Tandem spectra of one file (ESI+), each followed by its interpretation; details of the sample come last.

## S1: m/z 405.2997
133.1012	14	C10H13+
159.1174	29	C12H15+
161.1335	15	C12H17+
337.2516	17	C24H33O+ loss of CH8O3
355.2644	19	C24H35O2+ loss of CH6O2
369.2783	85	C25H37O2+ loss of 2 H2O
370.2820	20
387.2895	100	C25H39O3+ loss of H2O
388.2925	21
405.3014	66	C25H41O4+ (precursor)
-> C25H41O4+; most likely C25H40O4 as [M+H]+. No structure assigned. Likely class: Steroids and steroid derivatives. Estimated probability 0.95. RT = 6.1 min

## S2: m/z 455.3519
119.0858	25	C9H11+
175.1488	24	C13H19+
187.1484	27	C14H19+
191.1790	33	C14H23+
201.1648	31	C15H21+
409.8275	25
410.8378	25
437.3415	28	C30H45O2+ loss of H2O
439.3224	24	C29H43O3+ loss of CH4
455.3498	100	C30H47O3+ (precursor)
-> Composition C30H47O3+; not identified further. Estimated probability 1.00. RT = 6.2 min

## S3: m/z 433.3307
135.1166	7	C10H15+
147.1178	5	C11H15+
203.1768	4
397.3141	8
398.3175	5
413.3053	6
415.3197	100	C27H43O3+ loss of H2O
416.3224	20
417.3288	8
431.3194	11
-> Composition C27H45O4+; not identified further. Estimated probability 1.00. RT = 6.5 min.
Ranked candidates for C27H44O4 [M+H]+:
  CC(CCC(=O)O)C1CCC2(C)C3CCC4C(C)(C)C(O)CCC4(C)C3C(=O)CC12C 15%
  CC(C)CCCC(C)C1CCC2C3=CC(O)C45CC(O)CCC4(C)C3(CCC21C)OO5 10%
  something else 75%

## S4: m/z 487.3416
109.1005	8	C8H13+
147.1172	6	C11H15+
217.1591	9	C15H21O+
221.1531	17	C14H21O2+
433.3105	8	C30H41O2+ loss of 3 H2O
451.3196	100	C30H43O3+ loss of 2 H2O
452.3247	21
469.3318	22	C30H45O4+ loss of H2O
485.3208	7
487.3413	14	C30H47O5+ (precursor)
-> Composition C30H47O5+; not identified further. Estimated probability 1.00. RT = 6.6 min

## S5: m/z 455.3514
95.0861	18	C7H11+
133.1012	20	C10H13+
135.1170	17	C10H15+
193.1569	17
201.1642	18	C15H21+
261.1855	43	C17H25O2+
419.3298	19	C30H43O+ loss of 2 H2O
437.3413	63	C30H45O2+ loss of H2O
438.3463	22
455.3513	100	C30H47O3+ (precursor)
-> Composition C30H47O3+; not identified further. Estimated probability 1.00. RT = 6.8 min

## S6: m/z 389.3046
147.1174	8	C11H15+
161.1331	12	C12H17+
195.1374	4	C12H19O2+
201.1624	5
235.1695	7	C15H23O2+
289.2137	5
339.2687	7	C24H35O+ loss of CH6O2
371.2936	100	C25H39O2+ loss of H2O
372.2993	21
389.3052	8	C25H41O3+ (precursor)
-> Composition C25H41O3+; not identified further. Likely class: Steroids and steroid derivatives. Estimated probability 1.00. RT = 6.8 min

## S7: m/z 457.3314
149.0973	36
175.1486	15	C13H19+
177.1644	19	C13H21+
185.1325	15	C14H17+
233.1518	14
393.3147	15	C28H41O+ loss of CH2O2 + H2O
411.3271	46	C28H43O2+ loss of CH2O2
421.3075	16
439.3209	38	C29H43O3+ loss of H2O
457.3306	100
-> Composition C29H45O4+; not identified further. Estimated probability 1.00. RT = 6.9 min

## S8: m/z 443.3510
121.1011	22	C9H13+
133.1009	20	C10H13+
149.1335	30	C11H17+
177.1638	37	C13H21+
203.1806	24	C15H23+
249.1842	63	C16H25O2+
425.3410	100	C29H45O2+ loss of H2O
426.3448	36
441.3345	19
443.3528	78	C29H47O3+ (precursor)
-> Composition C29H47O3+; not identified further. Estimated probability 1.00. RT = 7.2 min

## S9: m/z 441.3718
133.1010	24	C10H13+
149.1331	29	C11H17+
161.1318	26	C12H17+
175.1485	33	C13H19+
189.1629	25
203.1798	51	C15H23+
217.1956	24	C16H25+
423.3618	64	C30H47O+ loss of H2O
425.3386	45
441.3723	100	C30H49O2+ (precursor)
-> Composition C30H49O2+; not identified further. Likely class: Prenol lipids. Estimated probability 1.00. RT = 7.3 min

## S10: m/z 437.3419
145.1017	10	C11H13+
159.1176	9	C12H15+
175.1490	10	C13H19+
177.1629	10
189.1639	10	C14H21+
201.1644	10	C15H21+
203.1790	11	C15H23+
215.1789	17	C16H23+
391.3385	13
437.3422	100	C30H45O2+ (precursor)
-> Composition C30H45O2+; not identified further. Estimated probability 1.00. RT = 7.3 min

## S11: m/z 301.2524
135.1180	19
147.1185	7
149.1323	12	C11H17+
161.1325	9	C12H17+
173.1307	8
187.1478	7	C14H19+
201.1620	10
283.2413	90	C21H31+ loss of H2O
284.2454	18
301.2525	100	C21H33O+ (precursor)
-> Composition C21H33O+; not identified further. Estimated probability 0.99. RT = 7.3 min.
Ranked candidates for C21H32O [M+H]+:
  C=CC1CCC2C3CC=C4CC(O)CCC4(C)C3CCC12C 9%
  5alpha-Pregn-2-en-20-one, CC(=O)C1CCC2C3CCC4CC=CCC4(C)C3CCC12C 8%
  C=CC1CCC2C3CC=C4CC(O)CCC4(C)C3CC(C)C12 7%
  something else 76%

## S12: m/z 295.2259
121.1008	17	C9H13+
133.1039	16
151.1124	30	C10H15O+
161.1340	15
179.1438	23	C12H19O+
259.2086	15
277.2167	100	C18H29O2+ loss of H2O
278.2204	30
293.2959	13
295.2278	19	C18H31O3+ (precursor)
-> Composition C18H31O3+; not identified further. Estimated probability 1.00. RT = 7.6 min

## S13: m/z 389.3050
133.1016	4
135.1180	4
147.1173	4	C11H15+
161.1314	5
215.1793	5	C16H23+
243.2086	4
339.2673	10	C24H35O+ loss of CH6O2
371.2946	100	C25H39O2+ loss of H2O
372.2986	21
389.3043	4	C25H41O3+ (precursor)
-> Composition C25H41O3+; not identified further. Likely class: Steroids and steroid derivatives. Estimated probability 1.00. RT = 7.7 min

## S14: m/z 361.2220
111.0078	5	C5H3O3+
129.0181	84	C5H5O4+
130.0209	3
139.0026	11
157.0133	10	C6H5O5+
185.0804	100	C9H13O4+
186.0826	7
259.1532	48	C13H23O5+
260.1567	7
359.2949	9
-> [M+H]+, C18H32O7, C(CC)COC(=O)CC(O)(CC(=O)OCCCC)C(=O)OCCCC, Tributyl citrate [level 2]. RT = 7.8 min

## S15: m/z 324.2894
81.0706	5	C6H9+
95.0851	8	C7H11+
121.1012	5	C9H13+
123.1161	5	C9H15+
247.2419	6	C18H31+ loss of C2H7NO2
263.2373	4	C18H31O+ loss of C2H7NO
265.2526	11	C18H33O+ loss of C2H5NO
283.2622	32	C18H35O2+ loss of C2H3N
284.2669	6
324.2885	100	C20H38NO2+ (precursor)
-> Composition C20H38NO2+; not identified further. Estimated probability 0.98. RT = 8.2 min

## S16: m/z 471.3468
119.0874	12
159.1175	10	C12H15+
175.1482	12	C13H19+
201.1655	12
219.1735	15	C15H23O+
221.1535	10	C14H21O2+
435.3265	28	C30H43O2+ loss of 2 H2O
453.3385	100	C30H45O3+ loss of H2O
454.3399	31
471.3450	17	C30H47O4+ (precursor)
-> Composition C30H47O4+; not identified further. Estimated probability 1.00. RT = 8.3 min

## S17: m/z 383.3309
149.1313	12
161.1327	12	C12H17+
163.1487	43	C12H19+
175.1491	21	C13H19+
201.1637	11	C15H21+
203.1784	10
215.1805	11	C16H23+
233.1899	10	C16H25O+
365.3230	16
383.3310	100	C27H43O+ (precursor)
-> Composition C27H43O+; not identified further. Likely class: Steroids and steroid derivatives. Estimated probability 1.00. RT = 8.3 min

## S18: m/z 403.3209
135.1170	9	C10H15+
147.1159	5
161.1328	6	C12H17+
215.1814	7
243.2117	6	C18H27+
249.1861	5	C16H25O2+
339.2699	15	C24H35O+ loss of C2H8O2
385.3110	100	C26H41O2+ loss of H2O
386.3134	24
403.3196	7	C26H43O3+ (precursor)
-> Composition C26H43O3+; not identified further. Likely class: Steroids and steroid derivatives. Estimated probability 1.00. RT = 8.3 min

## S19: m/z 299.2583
81.0704	4	C6H9+
97.1018	6	C7H13+
109.1018	6	C8H13+
123.1166	4	C9H15+
141.1268	17	C9H17O+
245.2256	7	C18H29+ loss of 3 H2O
253.2532	9	C17H33O+ loss of CH2O2
263.2371	10	C18H31O+ loss of 2 H2O
281.2483	10	C18H33O2+ loss of H2O
299.2583	100	C18H35O3+ (precursor)
-> Composition C18H35O3+; not identified further. Estimated probability 1.00. RT = 8.5 min

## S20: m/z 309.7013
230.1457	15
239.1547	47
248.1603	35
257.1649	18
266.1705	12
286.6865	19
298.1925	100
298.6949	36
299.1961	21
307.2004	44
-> Not annotated. RT = 8.5 min

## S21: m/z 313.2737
83.0867	46
95.0851	24	C7H11+
97.1016	53	C7H13+
111.1162	38	C8H15+
121.1024	27
135.1175	21	C10H15+
245.2272	66	C18H29+ loss of CH8O3
263.2363	100	C18H31O+ loss of CH6O2
281.2467	80	C18H33O2+ loss of CH4O
313.2757	40	C19H37O3+ (precursor)
-> Composition C19H37O3+; not identified further. Estimated probability 1.00. RT = 8.8 min

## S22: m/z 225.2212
81.0710	44
83.0854	20	C6H11+
84.0920	10
95.0856	100	C7H11+
97.1020	58	C7H13+
97.9932	10
123.1153	24
137.1337	14
151.1496	11
152.1323	13
-> Composition C15H29O+; not identified further. Another ion of the same compound would help confirm this. Estimated probability 0.97. RT = 9.3 min

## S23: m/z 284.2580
81.0713	8
83.0852	18	C6H11+
85.1025	16
109.1010	9	C8H13+
111.1176	11	C8H15+
207.2124	11
243.2320	100	C15H31O2+ loss of C2H3N
244.2333	18
261.2404	38
282.2777	12
-> Composition C17H34NO2+; not identified further. Another ion of the same compound would help confirm this. Estimated probability 0.94. RT = 9.3 min

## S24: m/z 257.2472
81.0706	5	C6H9+
83.0866	4
85.1023	2
89.0591	7
99.1212	3
103.0749	13	C5H11O2+
111.0810	2	C7H11O+
131.1067	3	C7H15O2+
191.1663	2
257.2483	100	C16H33O2+ (precursor)
-> Composition C16H33O2+; not identified further. May be an in-source fragment. Estimated probability 1.00. RT = 10.0 min

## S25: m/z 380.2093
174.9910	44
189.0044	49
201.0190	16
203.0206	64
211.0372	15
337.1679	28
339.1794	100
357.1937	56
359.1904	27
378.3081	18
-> No annotation. RT = 10.3 min

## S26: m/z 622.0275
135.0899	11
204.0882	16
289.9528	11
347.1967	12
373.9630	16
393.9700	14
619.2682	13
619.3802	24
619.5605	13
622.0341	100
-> Unknown. RT = 10.5 min

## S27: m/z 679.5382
184.0718	10
266.2813	6
308.2919	12
326.3063	16	C20H40NO2+
520.5091	13	C34H66NO2+
521.5155	10
538.5212	100	C34H68NO3+
539.5195	43
540.5317	7
679.5367	27	C36H76N2O7P+ (precursor)
-> Composition C36H76N2O7P+; not identified further. Likely class: Organic phosphoric acids and derivatives. Estimated probability 0.98. RT = 11.3 min

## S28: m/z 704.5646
252.2681	11	C17H34N+
270.2781	23	C17H36NO+
284.2951	7	C18H38NO+
288.2909	7	C17H38NO2+
506.4917	25	C33H64NO2+
524.5045	55	C33H66NO3+
525.5088	19
542.5128	100	C33H68NO4+
543.5190	40
704.5667	14	C39H78NO9+ (precursor)
-> C39H78NO9+; most likely C39H77NO9 as [M+H]+. No structure assigned. Likely class: Sphingolipids. Estimated probability 0.92. RT = 11.4 min

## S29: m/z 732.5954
266.2832	16	C18H36N+
280.3005	5	C19H38N+
284.2952	26	C18H38NO+
298.3119	8	C19H40NO+
534.5212	18
552.5332	51	C35H70NO3+
553.5406	17
570.5460	100	C35H72NO4+
571.5453	38	C39H71O2+
730.5297	5
-> C41H82NO9+; most likely C41H81NO9 as [M+H]+. No structure assigned. Estimated probability 0.96. RT = 12.2 min

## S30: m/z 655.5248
145.0615	46	C5H9N2O3+
251.2361	26	C17H31O+
280.2646	40	C18H34NO+
308.2575	100	C19H34NO2+
326.2686	31	C19H36NO3+
395.2927	24	C22H39N2O4+
413.2995	34	C22H41N2O5+
550.4759	22
637.5158	44	C37H69N2O6+ loss of H2O
655.5248	76	C37H71N2O7+ (precursor)
-> C37H71N2O7+; most likely C37H70N2O7 as [M+H]+. No structure assigned. Likely class: Carboxylic acids and derivatives. Estimated probability 0.97. RT = 13.0 min.
Ranked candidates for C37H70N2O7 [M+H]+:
  CC(C)CCCCCCCCCCCC(=O)OC(CCCCCCCCCCCC(C)C)CC(=O)NCC(=O)NC(CO)C(=O)O 49%
  NAGlySer 15:0/17:0, CCCCCCCCCCCCCCC(=O)OC(CCCCCCCC)CCCCCCCC(=O)NCC(=O)NC(CO)C(=O)O 5%
  something else 46%

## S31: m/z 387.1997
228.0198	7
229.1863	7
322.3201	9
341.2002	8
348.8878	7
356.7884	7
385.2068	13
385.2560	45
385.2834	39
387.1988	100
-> Not annotated. RT = 13.2 min

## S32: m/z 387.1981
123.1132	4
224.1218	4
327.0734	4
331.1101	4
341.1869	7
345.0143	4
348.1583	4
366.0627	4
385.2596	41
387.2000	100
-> No confident match or formula. RT = 13.8 min

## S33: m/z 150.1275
91.0544	10	C7H7+ loss of C3H9N
110.0823	3
123.1034	4
124.9731	2
135.1005	7
150.1276	100	C10H16N+ (precursor)
-> Composition C10H16N+; not identified further. Estimated probability 1.00. RT = 14.6 min

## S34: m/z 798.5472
308.2933	2
312.2887	3
326.3035	6
520.5051	4
521.5146	2
536.5062	2
538.5203	100	C34H68NO3+
539.5233	34
540.5257	7
798.5498	13	C40H81NO12P+ (precursor)
-> C40H81NO12P+; most likely C40H80NO12P as [M+H]+. No structure assigned. Likely class: Sphingolipids. Estimated probability 0.97. RT = 14.6 min

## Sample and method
Species: Mus musculus
MS platform: maXis
Sample metadata: material: cecum; treatment: Streptococcus with saline
Data set: CalTech murine model autism study
Accession: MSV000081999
